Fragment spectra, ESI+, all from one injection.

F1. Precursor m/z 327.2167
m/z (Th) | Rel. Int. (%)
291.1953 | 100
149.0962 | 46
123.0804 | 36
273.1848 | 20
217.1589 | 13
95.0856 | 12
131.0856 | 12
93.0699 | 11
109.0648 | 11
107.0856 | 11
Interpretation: C18H31O5+; most likely C18H30O5 as [M+H]+. No structure assigned. (p = 0.87). Eluted at 400 s.
Peak formulas, by exact mass: 93.0699 C7H9+ | 95.0856 C7H11+ | 107.0856 C8H11+ | 109.0648 C7H9O+ | 123.0804 C8H11O+ | 131.0856 C10H11+ | 149.0962 C10H13O+ | 217.1589 C15H21O+ | 273.1848 C18H25O2+ | 291.1953 C18H27O3+

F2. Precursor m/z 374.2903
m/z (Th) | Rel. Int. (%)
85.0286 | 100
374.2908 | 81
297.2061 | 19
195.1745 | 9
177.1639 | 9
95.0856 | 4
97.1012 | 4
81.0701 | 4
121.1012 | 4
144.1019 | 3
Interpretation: Level 3: CAR 13:0;O | C20H39NO5 | [M+H]+. Eluted at 402 s.
Peak formulas, by exact mass: 85.0286 C4H5O2+ | 177.1639 C13H21+ | 195.1745 C13H23O+ | 297.2061 C17H29O4+ | 374.2908 precursor

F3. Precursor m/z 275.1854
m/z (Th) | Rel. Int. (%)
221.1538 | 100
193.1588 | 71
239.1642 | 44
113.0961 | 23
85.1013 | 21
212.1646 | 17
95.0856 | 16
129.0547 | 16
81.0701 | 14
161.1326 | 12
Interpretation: C14H27O5+; most likely C14H26O5 as [M+H]+. No structure assigned. (p = 0.99). Eluted at 402 s.
Peak formulas, by exact mass: 81.0701 C6H9+ | 85.1013 C6H13+ | 95.0856 C7H11+ | 113.0961 C7H13O+ | 129.0547 C6H9O3+ | 161.1326 C12H17+ | 193.1588 C13H21O+ | 221.1538 C14H21O2+ | 239.1642 C14H23O3+

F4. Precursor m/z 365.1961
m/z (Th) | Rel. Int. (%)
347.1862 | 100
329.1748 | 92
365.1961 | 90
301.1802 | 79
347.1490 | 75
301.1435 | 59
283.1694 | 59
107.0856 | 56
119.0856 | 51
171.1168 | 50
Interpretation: Composition C20H29O6+; not identified further. (p = 1.00). Eluted at 403 s.
Peak formulas, by exact mass: 107.0856 C8H11+ | 119.0856 C9H11+ | 171.1168 C13H15+ | 283.1694 C19H23O2+ | 301.1435 C18H21O4+ | 301.1802 C19H25O3+ | 329.1748 C20H25O4+ | 347.1862 C20H27O5+ | 365.1961 precursor

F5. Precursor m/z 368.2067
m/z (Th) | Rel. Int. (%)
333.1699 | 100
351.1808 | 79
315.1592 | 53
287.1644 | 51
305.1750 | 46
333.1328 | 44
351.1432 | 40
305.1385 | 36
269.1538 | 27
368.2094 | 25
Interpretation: C19H30NO6+; most likely C19H26O6 as [M+NH4]+. No structure assigned. (p = 0.99). Eluted at 403 s.
Peak formulas, by exact mass: 269.1538 C18H21O2+ | 287.1644 C18H23O3+ | 305.1385 C17H21O5+ | 305.1750 C18H25O4+ | 315.1592 C19H23O4+ | 333.1699 C19H25O5+ | 351.1808 C19H27O6+ | 368.2094 precursor

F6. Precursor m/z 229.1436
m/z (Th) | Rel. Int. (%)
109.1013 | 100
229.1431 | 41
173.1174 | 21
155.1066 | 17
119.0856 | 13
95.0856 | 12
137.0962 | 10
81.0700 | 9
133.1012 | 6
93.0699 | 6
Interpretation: C12H21O4+; most likely C12H20O4 as [M+H]+. No structure assigned. (p = 0.89). Eluted at 405 s.
Peak formulas, by exact mass: 81.0700 C6H9+ | 93.0699 C7H9+ | 95.0856 C7H11+ | 109.1013 C8H13+ | 119.0856 C9H11+ | 133.1012 C10H13+ | 137.0962 C9H13O+ | 155.1066 C9H15O2+ | 173.1174 C9H17O3+ | 229.1431 precursor

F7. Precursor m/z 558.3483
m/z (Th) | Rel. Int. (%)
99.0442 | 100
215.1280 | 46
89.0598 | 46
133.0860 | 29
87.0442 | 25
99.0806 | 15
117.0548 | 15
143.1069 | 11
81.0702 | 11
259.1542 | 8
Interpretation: C25H52NO12+; most likely C25H48O12 as [M+NH4]+. No structure assigned. (p = 0.95). Eluted at 407 s.
Peak formulas, by exact mass: 81.0702 C6H9+ | 87.0442 C4H7O2+ | 89.0598 C4H9O2+ | 99.0442 C5H7O2+ | 99.0806 C6H11O+ | 117.0548 C5H9O3+ | 133.0860 C6H13O3+ | 143.1069 C8H15O2+ | 215.1280 C11H19O4+ | 259.1542 C13H23O5+

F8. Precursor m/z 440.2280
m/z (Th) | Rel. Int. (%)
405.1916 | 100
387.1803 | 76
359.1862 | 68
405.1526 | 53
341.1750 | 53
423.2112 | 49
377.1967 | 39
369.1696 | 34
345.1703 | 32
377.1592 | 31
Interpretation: C22H34NO8+; most likely C22H30O8 as [M+NH4]+. No structure assigned. (p = 0.98). Eluted at 407 s.
Peak formulas, by exact mass: 341.1750 C21H25O4+ | 345.1703 C20H25O5+ | 359.1862 C21H27O5+ | 369.1696 C22H25O5+ | 377.1592 C20H25O7+ | 377.1967 C21H29O6+ | 387.1803 C22H27O6+ | 405.1916 C22H29O7+

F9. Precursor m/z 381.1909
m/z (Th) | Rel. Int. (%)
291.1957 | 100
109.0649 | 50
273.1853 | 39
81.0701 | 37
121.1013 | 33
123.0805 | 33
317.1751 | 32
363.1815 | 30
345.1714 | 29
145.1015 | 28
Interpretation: Best ion formula, uncertain: C20H29O7+. (p = 0.88). Eluted at 408 s.
Peak formulas, by exact mass: 81.0701 C6H9+ | 109.0649 C7H9O+ | 121.1013 C9H13+ | 123.0805 C8H11O+ | 145.1015 C11H13+ | 273.1853 C18H25O2+ | 291.1957 C18H27O3+ | 317.1751 C19H25O4+ | 363.1815 C20H27O6+

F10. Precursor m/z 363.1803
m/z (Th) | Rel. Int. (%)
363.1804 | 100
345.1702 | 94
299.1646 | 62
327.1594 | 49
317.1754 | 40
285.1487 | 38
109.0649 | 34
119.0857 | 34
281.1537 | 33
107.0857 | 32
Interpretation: Composition C20H27O6+; not identified further. (p = 1.00). Eluted at 408 s.
Peak formulas, by exact mass: 107.0857 C8H11+ | 109.0649 C7H9O+ | 119.0857 C9H11+ | 281.1537 C19H21O2+ | 285.1487 C18H21O3+ | 299.1646 C19H23O3+ | 317.1754 C19H25O4+ | 327.1594 C20H23O4+ | 345.1702 C20H25O5+ | 363.1804 precursor

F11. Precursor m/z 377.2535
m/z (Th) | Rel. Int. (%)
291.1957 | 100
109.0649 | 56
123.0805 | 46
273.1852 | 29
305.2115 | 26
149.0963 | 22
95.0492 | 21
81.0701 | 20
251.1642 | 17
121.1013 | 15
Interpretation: C19H37O7+; most likely C19H36O7 as [M+H]+. No structure assigned. (p = 0.99). Eluted at 408 s.
Peak formulas, by exact mass: 81.0701 C6H9+ | 95.0492 C6H7O+ | 109.0649 C7H9O+ | 121.1013 C9H13+ | 123.0805 C8H11O+ | 149.0963 C10H13O+ | 273.1852 C18H25O2+ | 291.1957 C18H27O3+ | 305.2115 C19H29O3+

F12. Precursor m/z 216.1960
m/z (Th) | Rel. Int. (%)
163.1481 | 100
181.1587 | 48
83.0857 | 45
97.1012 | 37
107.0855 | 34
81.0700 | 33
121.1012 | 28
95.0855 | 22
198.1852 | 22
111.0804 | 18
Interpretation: Composition C12H26NO2+; not identified further. (p = 1.00). Eluted at 409 s.
Peak formulas, by exact mass: 81.0700 C6H9+ | 83.0857 C6H11+ | 95.0855 C7H11+ | 97.1012 C7H13+ | 107.0855 C8H11+ | 111.0804 C7H11O+ | 121.1012 C9H13+ | 163.1481 C12H19+ | 181.1587 C12H21O+ | 198.1852 C12H24NO+

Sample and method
Source given for the study: environmental samples
Acquired on: Q Exactive
Study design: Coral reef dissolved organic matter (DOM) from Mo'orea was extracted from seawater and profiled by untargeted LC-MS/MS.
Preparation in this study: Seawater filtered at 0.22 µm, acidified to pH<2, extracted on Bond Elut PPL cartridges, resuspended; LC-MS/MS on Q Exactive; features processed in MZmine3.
Method: Q Exactive LC-MS/MS, PPL extract
Setting: coral reef, Mo'orea
Material: seawater DOM (PPL extract)
Study: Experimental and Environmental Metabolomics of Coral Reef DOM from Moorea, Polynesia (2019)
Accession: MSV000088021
